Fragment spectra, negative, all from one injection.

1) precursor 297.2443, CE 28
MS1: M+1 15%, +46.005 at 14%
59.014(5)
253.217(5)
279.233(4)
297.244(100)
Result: Ion formula C18H33O3-; adduct and structure open. Confidence 1.00. Eluted at 597 s.
Peak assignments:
- m/z 297.244 C18H33O3- precursor
- m/z 279.233 C18H31O2- (loss of H2O)
- m/z 253.217 C16H29O2- (loss of C2H4O)
- m/z 59.014 C2H3O2-

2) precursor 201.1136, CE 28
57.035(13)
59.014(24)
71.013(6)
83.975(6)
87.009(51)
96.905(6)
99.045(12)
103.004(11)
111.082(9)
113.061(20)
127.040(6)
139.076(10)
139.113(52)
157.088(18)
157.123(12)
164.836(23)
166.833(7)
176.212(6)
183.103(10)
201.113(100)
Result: Ion formula C10H17O4-; adduct and structure open. Confidence 1.00. Eluted at 601 s.
Peak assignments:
- m/z 201.113 C10H17O4- precursor
- m/z 183.103 C10H15O3- (loss of H2O)
- m/z 157.123 C9H17O2- (loss of CO2)
- m/z 157.088 C8H13O3- (loss of C2H4O)
- m/z 139.113 C9H15O- (loss of CH2O3)
- m/z 139.076 C8H11O2- (loss of C2H6O2)
- m/z 127.040 C6H7O3- (loss of C4H10O)
- m/z 113.061 C6H9O2- (loss of C4H8O2)
- m/z 111.082 C7H11O- (loss of C3H6O3)
- m/z 103.004 C3H3O4- (loss of C7H14)
- m/z 99.045 C5H7O2- (loss of C5H10O2)
- m/z 87.009 C3H3O3- (loss of C7H14O)
- m/z 71.013 C3H3O2- (loss of C7H14O2)
- m/z 59.014 C2H3O2- (loss of C8H14O2)
- m/z 57.035 C3H5O- (loss of C7H12O3)

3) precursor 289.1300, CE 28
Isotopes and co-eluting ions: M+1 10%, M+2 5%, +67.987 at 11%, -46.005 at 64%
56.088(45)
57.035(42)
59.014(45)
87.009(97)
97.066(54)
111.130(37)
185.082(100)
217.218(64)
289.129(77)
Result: Ion formula C13H21O7-; adduct and structure open. Confidence 0.97. Eluted at 601 s.
Peak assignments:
- m/z 289.129 C13H21O7- precursor
- m/z 185.082 C9H13O4- (loss of C4H8O3)
- m/z 97.066 C6H9O- (loss of C7H12O6)
- m/z 87.009 C3H3O3-
- m/z 59.014 C2H3O2-
- m/z 57.035 C3H5O-

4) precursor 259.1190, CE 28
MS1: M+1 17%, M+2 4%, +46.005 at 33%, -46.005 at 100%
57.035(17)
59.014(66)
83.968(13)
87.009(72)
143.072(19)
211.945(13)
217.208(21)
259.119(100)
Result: Ion formula C12H19O6-; adduct and structure open. Confidence 0.99. Eluted at 603 s.
Peak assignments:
- m/z 259.119 C12H19O6- precursor
- m/z 143.072 C7H11O3- (loss of C5H8O3)
- m/z 87.009 C3H3O3- (loss of C9H16O3)
- m/z 59.014 C2H3O2-
- m/z 57.035 C3H5O-

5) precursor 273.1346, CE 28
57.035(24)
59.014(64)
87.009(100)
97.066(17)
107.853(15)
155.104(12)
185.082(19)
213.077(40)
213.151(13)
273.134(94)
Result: Ion formula C13H21O6-; adduct and structure open. Confidence 1.00. Eluted at 605 s.
Peak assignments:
- m/z 273.134 C13H21O6- precursor
- m/z 213.077 C10H13O5- (loss of C3H8O)
- m/z 185.082 C9H13O4- (loss of C4H8O2)
- m/z 97.066 C6H9O- (loss of C7H12O5)
- m/z 87.009 C3H3O3- (loss of C10H18O3)
- m/z 59.014 C2H3O2-
- m/z 57.035 C3H5O-

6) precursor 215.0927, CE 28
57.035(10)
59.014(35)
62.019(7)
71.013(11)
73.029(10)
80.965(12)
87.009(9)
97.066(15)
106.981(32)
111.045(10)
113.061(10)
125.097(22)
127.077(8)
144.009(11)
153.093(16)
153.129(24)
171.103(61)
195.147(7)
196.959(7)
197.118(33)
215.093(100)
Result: Ion formula C10H15O5-; adduct and structure open. Confidence 1.00. Eluted at 605 s.
Peak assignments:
- m/z 215.093 C10H15O5- precursor
- m/z 171.103 C9H15O3- (loss of CO2)
- m/z 153.093 C9H13O2- (loss of CH2O3)
- m/z 127.077 C7H11O2- (loss of C3H4O3)
- m/z 125.097 C8H13O- (loss of C2H2O4)
- m/z 113.061 C6H9O2- (loss of C4H6O3)
- m/z 111.045 C6H7O2- (loss of C4H8O3)
- m/z 97.066 C6H9O- (loss of C4H6O4)
- m/z 87.009 C3H3O3- (loss of C7H12O2)
- m/z 73.029 C3H5O2- (loss of C7H10O3)
- m/z 71.013 C3H3O2- (loss of C7H12O3)
- m/z 59.014 C2H3O2- (loss of C8H12O3)
- m/z 57.035 C3H5O- (loss of C7H10O4)

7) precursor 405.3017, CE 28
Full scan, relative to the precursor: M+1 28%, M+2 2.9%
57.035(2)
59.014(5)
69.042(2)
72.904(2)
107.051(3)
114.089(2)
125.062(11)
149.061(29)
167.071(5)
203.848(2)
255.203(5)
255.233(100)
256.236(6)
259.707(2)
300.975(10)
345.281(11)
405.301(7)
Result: Ion formula C25H41O4-; adduct and structure open. Confidence 0.99. Eluted at 606 s.
Peak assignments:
- m/z 405.301 C25H41O4- precursor
- m/z 345.281 C23H37O2- (loss of C2H4O2)
- m/z 255.233 C16H31O2- (loss of C9H10O2)
- m/z 167.071 C9H11O3-
- m/z 149.061 C9H9O2-
- m/z 125.062 C7H9O2-
- m/z 59.014 C2H3O2-

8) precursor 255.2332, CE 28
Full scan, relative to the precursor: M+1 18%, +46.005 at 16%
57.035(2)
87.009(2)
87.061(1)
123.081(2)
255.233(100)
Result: Ion formula C16H31O2-; adduct and structure open. Possibly formed in the source. Confidence 0.96. Eluted at 607 s.
Peak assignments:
- m/z 255.233 C16H31O2- precursor
- m/z 123.081 C8H11O- (loss of C8H20O)
- m/z 57.035 C3H5O- (loss of C13H26O)

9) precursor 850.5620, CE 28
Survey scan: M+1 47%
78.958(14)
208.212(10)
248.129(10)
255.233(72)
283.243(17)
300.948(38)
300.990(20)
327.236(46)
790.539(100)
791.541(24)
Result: Lipid PC 38:6 (C46H80NO8P, [M+HCOO]-); chains and positions are not fixed. Confidence 0.92. Eluted at 608 s.
Peak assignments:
- m/z 790.539 C45H77NO8P- (loss of C2H4O2)
- m/z 283.243 C21H31-
- m/z 255.233 C16H31O2-
- m/z 248.129 C14H18NO3-

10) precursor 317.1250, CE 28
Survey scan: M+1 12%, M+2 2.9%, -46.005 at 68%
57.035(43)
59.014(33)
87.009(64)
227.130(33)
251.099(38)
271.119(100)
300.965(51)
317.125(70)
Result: Ion formula C14H21O8-; adduct and structure open. Confidence 0.99. Eluted at 610 s.
Peak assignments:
- m/z 317.125 C14H21O8- precursor
- m/z 271.119 C13H19O6- (loss of CH2O2)
- m/z 87.009 C3H3O3-
- m/z 59.014 C2H3O2-
- m/z 57.035 C3H5O-

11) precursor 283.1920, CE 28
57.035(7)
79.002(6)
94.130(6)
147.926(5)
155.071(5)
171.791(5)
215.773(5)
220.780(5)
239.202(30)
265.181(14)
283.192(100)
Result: Ion formula C16H27O4-; adduct and structure open. Confidence 0.98. Eluted at 610 s.
Peak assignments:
- m/z 283.192 C16H27O4- precursor
- m/z 265.181 C16H25O3- (loss of H2O)
- m/z 239.202 C15H27O2- (loss of CO2)
- m/z 155.071 C8H11O3- (loss of C8H16O)
- m/z 57.035 C3H5O-
Ranked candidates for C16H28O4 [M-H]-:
- Koninginin A, CCCCCCC1OC23OC1CCC2C(O)CCC3O, p=21%
- 10-Hexyl-11,12-dioxatricyclo[7.2.1.01,6]dodecane-2,3-diol, CCCCCCC1OC23OC1CCC2CCC(O)C3O, p=4%
- none of these, p=75%

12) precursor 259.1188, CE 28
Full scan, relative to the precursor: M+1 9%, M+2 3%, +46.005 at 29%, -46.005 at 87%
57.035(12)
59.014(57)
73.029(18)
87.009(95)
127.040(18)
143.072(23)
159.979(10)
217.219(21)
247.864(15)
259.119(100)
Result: Ion formula C12H19O6-; adduct and structure open. Confidence 1.00. Eluted at 611 s.
Peak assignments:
- m/z 259.119 C12H19O6- precursor
- m/z 143.072 C7H11O3- (loss of C5H8O3)
- m/z 127.040 C6H7O3- (loss of C6H12O3)
- m/z 87.009 C3H3O3- (loss of C9H16O3)
- m/z 73.029 C3H5O2- (loss of C9H14O4)
- m/z 59.014 C2H3O2-
- m/z 57.035 C3H5O-

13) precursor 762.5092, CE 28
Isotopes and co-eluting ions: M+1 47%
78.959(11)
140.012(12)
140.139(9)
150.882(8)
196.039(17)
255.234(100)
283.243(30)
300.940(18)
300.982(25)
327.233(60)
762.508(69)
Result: Head-group and chain ions give phosphatidylethanolamine: PE 16:0_22:6, C43H74NO8P, [M-H]-. Eluted at 612 s.
Peak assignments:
- m/z 762.508 C43H73NO8P- precursor
- m/z 327.233 C22H31O2-
- m/z 283.243 C21H31-
- m/z 255.234 C16H31O2-
- m/z 196.039 C5H11NO5P-
- m/z 140.012 C2H7NO4P-
- m/z 78.959 O3P-

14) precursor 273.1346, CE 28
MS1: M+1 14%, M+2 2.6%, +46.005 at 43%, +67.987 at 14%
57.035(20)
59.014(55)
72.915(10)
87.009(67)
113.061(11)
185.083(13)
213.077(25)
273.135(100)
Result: Ion formula C13H21O6-; adduct and structure open. Confidence 1.00. Eluted at 613 s.
Peak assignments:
- m/z 273.135 C13H21O6- precursor
- m/z 213.077 C10H13O5- (loss of C3H8O)
- m/z 185.083 C9H13O4- (loss of C4H8O2)
- m/z 113.061 C6H9O2- (loss of C7H12O4)
- m/z 87.009 C3H3O3- (loss of C10H18O3)
- m/z 59.014 C2H3O2-
- m/z 57.035 C3H5O-

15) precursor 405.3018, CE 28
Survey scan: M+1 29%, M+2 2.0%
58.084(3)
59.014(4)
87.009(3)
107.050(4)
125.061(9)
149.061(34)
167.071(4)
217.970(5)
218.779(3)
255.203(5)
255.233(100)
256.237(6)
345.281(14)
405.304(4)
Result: Ion formula C25H41O4-; adduct and structure open. Confidence 0.99. Eluted at 614 s.
Peak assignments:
- m/z 405.304 C25H41O4- precursor
- m/z 345.281 C23H37O2- (loss of C2H4O2)
- m/z 255.233 C16H31O2- (loss of C9H10O2)
- m/z 167.071 C9H11O3-
- m/z 149.061 C9H9O2-
- m/z 125.061 C7H9O2-
- m/z 107.050 C7H7O-

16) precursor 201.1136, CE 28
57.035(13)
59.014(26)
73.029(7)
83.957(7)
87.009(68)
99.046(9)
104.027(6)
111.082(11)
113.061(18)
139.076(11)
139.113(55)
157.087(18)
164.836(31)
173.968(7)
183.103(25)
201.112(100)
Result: Ion formula C10H17O4-; adduct and structure open. Confidence 1.00. Eluted at 614 s.
Peak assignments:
- m/z 201.112 C10H17O4- precursor
- m/z 183.103 C10H15O3- (loss of H2O)
- m/z 157.087 C8H13O3- (loss of C2H4O)
- m/z 139.113 C9H15O- (loss of CH2O3)
- m/z 139.076 C8H11O2- (loss of C2H6O2)
- m/z 113.061 C6H9O2- (loss of C4H8O2)
- m/z 111.082 C7H11O- (loss of C3H6O3)
- m/z 99.046 C5H7O2- (loss of C5H10O2)
- m/z 87.009 C3H3O3- (loss of C7H14O)
- m/z 73.029 C3H5O2- (loss of C7H12O2)
- m/z 59.014 C2H3O2- (loss of C8H14O2)
- m/z 57.035 C3H5O- (loss of C7H12O3)

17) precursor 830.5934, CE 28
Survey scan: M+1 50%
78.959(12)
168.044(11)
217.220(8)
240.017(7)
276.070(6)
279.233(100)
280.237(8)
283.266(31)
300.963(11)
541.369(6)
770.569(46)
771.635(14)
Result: Head-group and chain ions give phosphatidylcholine: PC 18:0_18:2, C44H84NO8P, [M+HCOO]-. Eluted at 615 s.
Peak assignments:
- m/z 541.369 C30H54O6P-
- m/z 279.233 C18H31O2-
- m/z 168.044 C4H11NO4P-
- m/z 78.959 O3P-

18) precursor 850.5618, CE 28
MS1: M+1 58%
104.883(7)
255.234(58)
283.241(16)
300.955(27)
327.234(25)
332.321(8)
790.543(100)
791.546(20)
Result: phosphatidylcholine; PC 16:0_22:6; C46H80NO8P; [M+HCOO]-. Eluted at 617 s.
Peak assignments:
- m/z 790.543 C45H77NO8P- (loss of C2H4O2)
- m/z 327.234 C22H31O2-
- m/z 255.234 C16H31O2-

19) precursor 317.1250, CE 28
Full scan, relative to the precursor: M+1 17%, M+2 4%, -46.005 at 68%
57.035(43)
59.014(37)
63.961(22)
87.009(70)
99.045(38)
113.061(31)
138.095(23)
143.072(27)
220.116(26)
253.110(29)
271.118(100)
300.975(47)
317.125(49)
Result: Ion formula C14H21O8-; adduct and structure open. Confidence 0.94. Eluted at 618 s.
Peak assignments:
- m/z 317.125 C14H21O8- precursor
- m/z 271.118 C13H19O6- (loss of CH2O2)
- m/z 143.072 C7H11O3- (loss of C7H10O5)
- m/z 113.061 C6H9O2-
- m/z 99.045 C5H7O2-
- m/z 87.009 C3H3O3-
- m/z 59.014 C2H3O2-
- m/z 57.035 C3H5O-

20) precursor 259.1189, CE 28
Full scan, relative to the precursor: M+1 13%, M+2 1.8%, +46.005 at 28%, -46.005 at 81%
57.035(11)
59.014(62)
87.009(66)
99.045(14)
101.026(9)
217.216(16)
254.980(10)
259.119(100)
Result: Ion formula C12H19O6-; adduct and structure open. Confidence 0.99. Eluted at 619 s.
Peak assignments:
- m/z 259.119 C12H19O6- precursor
- m/z 101.026 C4H5O3- (loss of C8H14O3)
- m/z 99.045 C5H7O2- (loss of C7H12O4)
- m/z 87.009 C3H3O3- (loss of C9H16O3)
- m/z 59.014 C2H3O2-
- m/z 57.035 C3H5O-

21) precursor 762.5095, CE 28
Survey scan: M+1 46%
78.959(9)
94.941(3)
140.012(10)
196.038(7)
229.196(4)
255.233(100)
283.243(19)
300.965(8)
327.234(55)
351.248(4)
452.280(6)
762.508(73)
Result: Fragments are those of a phosphatidylethanolamine. Mass fits PE 16:0_22:6, C43H74NO8P, as [M-H]-. Eluted at 620 s.
Peak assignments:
- m/z 762.508 C43H73NO8P- precursor
- m/z 327.234 C22H31O2-
- m/z 283.243 C21H31-
- m/z 255.233 C16H31O2-
- m/z 229.196 C17H25-
- m/z 196.038 C5H11NO5P-
- m/z 140.012 C2H7NO4P-
- m/z 78.959 O3P-

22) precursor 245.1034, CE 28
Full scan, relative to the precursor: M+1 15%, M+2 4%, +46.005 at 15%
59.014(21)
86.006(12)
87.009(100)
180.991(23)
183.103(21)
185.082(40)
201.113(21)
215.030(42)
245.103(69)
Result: Ion formula C11H17O6-; adduct and structure open. Confidence 1.00. Eluted at 621 s.
Peak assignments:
- m/z 245.103 C11H17O6- precursor
- m/z 201.113 C10H17O4- (loss of CO2)
- m/z 185.082 C9H13O4- (loss of C2H4O2)
- m/z 183.103 C10H15O3- (loss of CH2O3)
- m/z 87.009 C3H3O3- (loss of C8H14O3)
- m/z 59.014 C2H3O2- (loss of C9H14O4)

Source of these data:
Organism: Mus musculus
Instrument: Thermo Q Exactive HF hybrid Orbitrap
Medium: standard chow diet
Material: liver
Dataset: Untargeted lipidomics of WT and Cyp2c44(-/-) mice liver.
